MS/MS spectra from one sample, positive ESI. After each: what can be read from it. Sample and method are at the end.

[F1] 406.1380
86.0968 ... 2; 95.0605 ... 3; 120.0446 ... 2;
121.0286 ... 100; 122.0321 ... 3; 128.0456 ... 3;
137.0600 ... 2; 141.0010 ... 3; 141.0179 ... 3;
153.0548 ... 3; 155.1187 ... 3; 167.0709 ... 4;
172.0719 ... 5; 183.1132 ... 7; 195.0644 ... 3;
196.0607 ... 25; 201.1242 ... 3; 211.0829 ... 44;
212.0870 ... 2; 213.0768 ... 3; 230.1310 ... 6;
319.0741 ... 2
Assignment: Unknown. RT 0.8 min.

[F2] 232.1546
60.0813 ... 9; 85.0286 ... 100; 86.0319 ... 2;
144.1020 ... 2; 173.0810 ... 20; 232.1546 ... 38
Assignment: [M+H]+ of CAR 4:0, C11H21NO4 (rule-based lipid annotation). The spectrum gives chain length, not branching or attachment site. RT 0.8 min.
Assigned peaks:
  232.1546: C11H22NO4+ (precursor)
  173.0810: C8H13O4+ (C3H9N lost)
  85.0286: C4H5O2+
  60.0813: C3H10N+

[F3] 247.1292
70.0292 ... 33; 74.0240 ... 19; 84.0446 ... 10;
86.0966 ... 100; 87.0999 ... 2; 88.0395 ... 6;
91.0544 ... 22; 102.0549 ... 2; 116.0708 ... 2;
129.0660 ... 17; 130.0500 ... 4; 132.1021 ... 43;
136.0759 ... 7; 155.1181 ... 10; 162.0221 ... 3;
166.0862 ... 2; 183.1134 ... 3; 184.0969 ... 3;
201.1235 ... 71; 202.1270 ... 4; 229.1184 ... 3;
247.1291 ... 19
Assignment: Composition C10H19N2O5+; not identified further. RT 0.8 min.
Assigned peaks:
  247.1291: C10H19N2O5+ (precursor)
  201.1235: C9H17N2O3+ (CH2O2 lost)
  155.1181: C8H15N2O+ (C2H4O4 lost)
  136.0759: C8H10NO+
  132.1021: C6H14NO2+
  130.0500: C5H8NO3+
  129.0660: C5H9N2O2+
  91.0544: C7H7+
  88.0395: C3H6NO2+
  86.0966: C5H12N+
  84.0446: C4H6NO+
  74.0240: C2H4NO2+
  70.0292: C3H4NO+

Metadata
Sample origin: Homo sapiens
MS platform: Q Exactive
Study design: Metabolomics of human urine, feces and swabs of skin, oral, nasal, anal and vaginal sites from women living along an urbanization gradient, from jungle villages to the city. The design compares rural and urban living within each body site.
Extract: methanol
Method: C18 positive ESI, Q Exactive
Material: urine
Clinical group: healthy
Data set: Amerindians UrbanizationGradient
